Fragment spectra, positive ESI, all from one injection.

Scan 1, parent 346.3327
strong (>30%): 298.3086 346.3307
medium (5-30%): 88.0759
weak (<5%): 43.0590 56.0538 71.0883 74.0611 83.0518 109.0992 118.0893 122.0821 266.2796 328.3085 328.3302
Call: Composition C20H44NO3+; not identified further. Observed at 444 s.
Peaks: 346.3307 C20H44NO3+ (precursor); 298.3086 C19H40NO+ (loss of CH4O2); 122.0821 C4H12NO3+; 88.0759 C4H10NO+; 74.0611 C3H8NO+
Candidates for C20H44NO3 [M]+, with the chance of each: CCCCCCCCCCCCCCCC[N+](O)(CCO)CCO (in silico) 0.18; something else 0.82

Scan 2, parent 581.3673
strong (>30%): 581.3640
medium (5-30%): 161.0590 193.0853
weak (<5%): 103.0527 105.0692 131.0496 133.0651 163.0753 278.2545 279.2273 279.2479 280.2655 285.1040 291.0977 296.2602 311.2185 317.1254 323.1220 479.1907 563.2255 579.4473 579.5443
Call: Ion C30H54NaO9+, likely [M+Na]+ of C30H54O9; structure open. Another ion of the same compound would help confirm this. Observed at 430 s.
Peaks: 581.3640 C30H54NaO9+ (precursor); 317.1254 C14H21O8+; 163.0753 C10H11O2+; 133.0651 C9H9O+; 131.0496 C9H7O+

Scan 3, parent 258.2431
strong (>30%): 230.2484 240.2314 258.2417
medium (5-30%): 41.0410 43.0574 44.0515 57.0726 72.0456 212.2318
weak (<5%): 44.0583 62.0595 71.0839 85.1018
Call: Ion C15H32NO2+, likely [M+H]+ of C15H31NO2; structure open. Observed at 451 s.
Peaks: 258.2417 C15H32NO2+ (precursor); 240.2314 C15H30NO+ (loss of H2O); 230.2484 C14H32NO+ (loss of CO); 72.0456 C3H6NO+
Candidates for C15H31NO2 [M+H]+, with the chance of each: CCCCCCCCCCCCN(C=O)CCO (in silico) 0.20; something else 0.80

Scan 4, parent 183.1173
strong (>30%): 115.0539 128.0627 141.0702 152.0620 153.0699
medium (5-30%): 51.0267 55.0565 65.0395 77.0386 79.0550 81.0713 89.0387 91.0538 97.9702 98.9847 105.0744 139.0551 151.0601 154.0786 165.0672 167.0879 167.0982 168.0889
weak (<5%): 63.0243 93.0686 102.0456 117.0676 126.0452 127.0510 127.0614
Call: Composition C14H15+; not identified further. Observed at 408 s.
Peaks: 153.0699 C12H9+ (loss of C2H6); 141.0702 C11H9+ (loss of C3H6); 139.0551 C11H7+ (loss of C3H8); 115.0539 C9H7+ (loss of C5H8); 91.0538 C7H7+ (loss of C7H8); 89.0387 C7H5+ (loss of C7H10); 81.0713 C6H9+; 79.0550 C6H7+; 77.0386 C6H5+; 65.0395 C5H5+

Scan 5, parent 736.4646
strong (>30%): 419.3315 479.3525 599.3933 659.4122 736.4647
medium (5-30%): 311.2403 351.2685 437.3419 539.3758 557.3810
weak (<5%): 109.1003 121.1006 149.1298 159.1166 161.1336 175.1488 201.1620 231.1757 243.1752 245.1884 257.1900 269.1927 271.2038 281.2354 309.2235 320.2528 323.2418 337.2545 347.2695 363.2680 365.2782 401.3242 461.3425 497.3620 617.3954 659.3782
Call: Ion C40H66NO11+, likely [M+NH4]+ of C40H62O11; structure open. Observed at 452 s.
Peaks: 736.4647 C40H66NO11+ (precursor); 659.4122 C38H59O9+ (loss of C2H7NO2); 617.3954 C32H57O11+; 599.3933 C36H55O7+; 557.3810 C34H53O6+; 497.3620 C32H49O4+; 479.3525 C32H47O3+; 437.3419 C30H45O2+; 419.3315 C30H43O+; 363.2680 C26H35O+; 351.2685 C25H35O+; 311.2403 C22H31O+; 269.1927 C19H25O+; 257.1900 C18H25O+; 109.1003 C8H13+

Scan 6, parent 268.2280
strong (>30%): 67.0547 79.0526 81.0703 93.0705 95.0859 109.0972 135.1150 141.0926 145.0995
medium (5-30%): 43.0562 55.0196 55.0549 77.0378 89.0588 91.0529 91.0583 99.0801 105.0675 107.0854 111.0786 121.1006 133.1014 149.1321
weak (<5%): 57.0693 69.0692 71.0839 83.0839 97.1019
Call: Composition C16H30NO2+; not identified further. Observed at 366 s.
Peaks: 149.1321 C11H17+; 141.0926 C8H13O2+; 133.1014 C10H13+; 121.1006 C9H13+; 107.0854 C8H11+; 99.0801 C6H11O+; 97.1019 C7H13+; 95.0859 C7H11+; 93.0705 C7H9+; 81.0703 C6H9+; 77.0378 C6H5+; 69.0692 C5H9+; 67.0547 C5H7+; 55.0549 C4H7+

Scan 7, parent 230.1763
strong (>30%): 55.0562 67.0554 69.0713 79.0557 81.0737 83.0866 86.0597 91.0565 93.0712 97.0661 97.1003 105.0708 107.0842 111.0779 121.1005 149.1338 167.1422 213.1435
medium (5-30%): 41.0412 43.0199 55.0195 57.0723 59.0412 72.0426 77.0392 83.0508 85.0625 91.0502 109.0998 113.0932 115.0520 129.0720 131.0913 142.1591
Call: Composition C12H24NO3+; not identified further. Observed at 469 s.
Peaks: 167.1422 C11H19O+ (loss of CH5NO2); 149.1338 C11H17+ (loss of CH7NO3); 142.1591 C9H20N+ (loss of C3H4O3); 121.1005 C9H13+; 105.0708 C8H9+; 97.1003 C7H13+; 97.0661 C6H9O+; 93.0712 C7H9+; 86.0597 C4H8NO+; 83.0866 C6H11+; 83.0508 C5H7O+; 79.0557 C6H7+; 77.0392 C6H5+; 69.0713 C5H9+; 67.0554 C5H7+; 55.0195 C3H3O+

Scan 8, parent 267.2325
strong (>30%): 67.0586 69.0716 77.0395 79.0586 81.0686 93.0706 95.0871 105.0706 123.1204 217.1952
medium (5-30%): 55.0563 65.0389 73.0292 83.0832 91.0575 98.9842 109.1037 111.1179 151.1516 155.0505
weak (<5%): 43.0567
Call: Composition C17H31O2+; not identified further. Observed at 446 s.
Peaks: 217.1952 C16H25+ (loss of CH6O2); 111.1179 C8H15+; 105.0706 C8H9+; 95.0871 C7H11+; 93.0706 C7H9+; 81.0686 C6H9+; 77.0395 C6H5+; 73.0292 C3H5O2+; 69.0716 C5H9+; 65.0389 C5H5+

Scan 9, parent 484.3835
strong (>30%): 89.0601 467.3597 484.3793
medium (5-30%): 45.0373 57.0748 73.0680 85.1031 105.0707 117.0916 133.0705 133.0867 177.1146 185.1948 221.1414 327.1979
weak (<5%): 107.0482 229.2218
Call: Ion C24H54NO8+, likely [M+NH4]+ of C24H50O8; structure open. Likely class: Organooxygen compounds. Observed at 433 s.
Peaks: 467.3597 C24H51O8+ (loss of NH3); 133.0867 C6H13O3+; 117.0916 C6H13O2+; 105.0707 C8H9+; 89.0601 C4H9O2+
Candidates for C24H50O8 [M+NH4]+, with the chance of each: CCCCCCCCCCOCCOCCOCCOCCOCCOCCOCCO 0.61; something else 0.39

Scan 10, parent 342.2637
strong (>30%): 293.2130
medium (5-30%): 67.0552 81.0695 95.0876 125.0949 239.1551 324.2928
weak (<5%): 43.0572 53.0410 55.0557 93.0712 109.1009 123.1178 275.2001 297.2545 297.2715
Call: Composition C19H36NO4+; not identified further. Observed at 433 s.
Peaks: 293.2130 C18H29O3+ (loss of CH7NO); 275.2001 C18H27O2+ (loss of CH9NO2); 125.0949 C8H13O+; 123.1178 C9H15+; 93.0712 C7H9+; 81.0695 C6H9+; 67.0552 C5H7+; 55.0557 C4H7+

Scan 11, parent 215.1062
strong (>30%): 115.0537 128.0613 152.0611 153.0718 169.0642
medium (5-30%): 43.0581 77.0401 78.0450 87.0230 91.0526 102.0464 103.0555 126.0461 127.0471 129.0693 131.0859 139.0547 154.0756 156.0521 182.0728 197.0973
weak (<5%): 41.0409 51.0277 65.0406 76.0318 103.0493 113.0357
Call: Composition C14H15O2+; not identified further. Observed at 387 s.
Peaks: 197.0973 C14H13O+ (loss of H2O); 169.0642 C12H9O+ (loss of C2H6O); 153.0718 C12H9+ (loss of C2H6O2); 139.0547 C11H7+ (loss of C3H8O2); 131.0859 C10H11+ (loss of C4H4O2); 129.0693 C10H9+ (loss of C4H6O2); 115.0537 C9H7+; 103.0555 C8H7+; 77.0401 C6H5+

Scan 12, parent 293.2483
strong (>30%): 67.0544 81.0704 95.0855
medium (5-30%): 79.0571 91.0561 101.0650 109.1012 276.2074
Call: Composition C19H33O2+; not identified further. Observed at 453 s.
Peaks: 109.1012 C8H13+; 95.0855 C7H11+; 81.0704 C6H9+; 67.0544 C5H7+

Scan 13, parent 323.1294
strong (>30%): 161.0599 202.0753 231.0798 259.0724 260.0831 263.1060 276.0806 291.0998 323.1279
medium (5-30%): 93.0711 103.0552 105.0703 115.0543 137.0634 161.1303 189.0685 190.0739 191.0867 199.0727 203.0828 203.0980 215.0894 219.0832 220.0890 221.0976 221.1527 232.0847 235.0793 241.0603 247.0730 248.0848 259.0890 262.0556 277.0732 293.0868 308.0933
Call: Composition C20H19O4+; not identified further. Observed at 422 s.
Peaks: 323.1279 C20H19O4+ (precursor); 291.0998 C19H15O3+ (loss of CH4O); 263.1060 C18H15O2+ (loss of C2H4O2); 231.0798 C17H11O+ (loss of C3H8O3); 221.0976 C16H13O+; 191.0867 C15H11+; 161.0599 C10H9O2+; 115.0543 C9H7+; 105.0703 C8H9+; 103.0552 C8H7+; 93.0711 C7H9+

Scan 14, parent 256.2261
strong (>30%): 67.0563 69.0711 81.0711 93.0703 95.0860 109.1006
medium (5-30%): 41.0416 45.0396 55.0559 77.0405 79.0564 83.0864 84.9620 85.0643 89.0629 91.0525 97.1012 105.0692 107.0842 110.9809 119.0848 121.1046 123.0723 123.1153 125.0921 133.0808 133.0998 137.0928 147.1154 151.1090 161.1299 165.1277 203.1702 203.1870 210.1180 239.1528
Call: Composition C15H30NO2+; not identified further. Observed at 365 s.
Peaks: 119.0848 C9H11+; 109.1006 C8H13+; 105.0692 C8H9+; 97.1012 C7H13+; 95.0860 C7H11+; 93.0703 C7H9+; 85.0643 C5H9O+; 83.0864 C6H11+; 81.0711 C6H9+; 69.0711 C5H9+; 55.0559 C4H7+

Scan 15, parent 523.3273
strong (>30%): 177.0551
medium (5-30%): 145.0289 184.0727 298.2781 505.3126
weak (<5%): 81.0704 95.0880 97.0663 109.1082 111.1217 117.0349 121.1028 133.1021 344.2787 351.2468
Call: Composition C29H47O8+; not identified further. Observed at 458 s.
Peaks: 177.0551 C10H9O3+; 145.0289 C9H5O2+
Candidates for C29H46O8 [M+H]+, with the chance of each: COc1cc(C=CC(=O)OCCCCCCCCCCCCCCCC(=O)OC(CO)CO)ccc1O 0.15; COc1cc(C=CC(=O)OCCCCCCCCCCCCCCCC(=O)OCC(O)CO)ccc1O (in silico) 0.06; something else 0.79

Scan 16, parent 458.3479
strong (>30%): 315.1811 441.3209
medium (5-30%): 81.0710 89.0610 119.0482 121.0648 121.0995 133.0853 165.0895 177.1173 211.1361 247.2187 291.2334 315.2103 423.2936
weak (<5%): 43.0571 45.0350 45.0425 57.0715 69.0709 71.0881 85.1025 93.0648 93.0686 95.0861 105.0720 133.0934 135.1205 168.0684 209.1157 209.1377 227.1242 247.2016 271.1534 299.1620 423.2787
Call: Ion C25H48NO6+, likely [M+NH4]+ of C25H44O6; structure open. Observed at 464 s.
Peaks: 441.3209 C25H45O6+ (loss of NH3); 315.1811 C16H27O6+; 121.0648 C8H9O+; 119.0482 C8H7O+; 85.1025 C6H13+; 81.0710 C6H9+
Candidates for C25H44O6 [M+NH4]+, with the chance of each: CCCCCCC(C)(C)c1ccc(OCCOCCOCCOCCOCCO)cc1 0.50; CCCCCCCCCc1ccc(OCCOCCOCCOCCOCCO)cc1 0.06; CCC(C)CCC(CC)c1ccc(OCCOCCOCCOCCOCCO)cc1 0.04; CCCCCC(C)(CC)c1ccc(OCCOCCOCCOCCOCCO)cc1 0.04; something else 0.36

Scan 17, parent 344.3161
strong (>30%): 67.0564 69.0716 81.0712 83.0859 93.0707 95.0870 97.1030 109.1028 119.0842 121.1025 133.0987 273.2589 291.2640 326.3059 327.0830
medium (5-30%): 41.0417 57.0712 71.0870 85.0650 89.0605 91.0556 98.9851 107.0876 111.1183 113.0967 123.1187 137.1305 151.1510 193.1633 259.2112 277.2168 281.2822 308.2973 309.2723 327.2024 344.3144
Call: Composition C20H42NO3+; not identified further. Likely class: Fatty Acyls. Observed at 416 s.
Peaks: 344.3144 C20H42NO3+ (precursor); 326.3059 C20H40NO2+ (loss of H2O); 308.2973 C20H38NO+ (loss of 2 H2O); 281.2822 C19H37O+ (loss of CH5NO2); 273.2589 C20H33+ (loss of H9NO3); 121.1025 C9H13+; 113.0967 C7H13O+; 111.1183 C8H15+; 109.1028 C8H13+; 97.1030 C7H13+; 95.0870 C7H11+; 93.0707 C7H9+; 91.0556 C7H7+; 85.0650 C5H9O+; 83.0859 C6H11+; 81.0712 C6H9+; 71.0870 C5H11+; 69.0716 C5H9+; 57.0712 C4H9+

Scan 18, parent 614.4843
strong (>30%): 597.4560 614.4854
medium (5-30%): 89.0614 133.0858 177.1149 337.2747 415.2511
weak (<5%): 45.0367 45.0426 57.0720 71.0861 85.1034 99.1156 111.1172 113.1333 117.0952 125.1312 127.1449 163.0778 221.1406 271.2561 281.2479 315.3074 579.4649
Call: Composition C31H68NO10+; not identified further. Observed at 473 s.
Peaks: 614.4854 C31H68NO10+ (precursor); 597.4560 C31H65O10+ (loss of NH3); 415.2511 C18H39O10+; 337.2747 C21H37O3+; 281.2479 C18H33O2+; 221.1406 C10H21O5+; 133.0858 C6H13O3+; 113.1333 C8H17+; 89.0614 C4H9O2+; 71.0861 C5H11+

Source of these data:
Source given for the study: unidentified soil organisms
Mass spectrometer: TripleTOF 5600
Sample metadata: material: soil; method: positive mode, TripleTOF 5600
Data set: Nitrogen deposition soil samples
MassIVE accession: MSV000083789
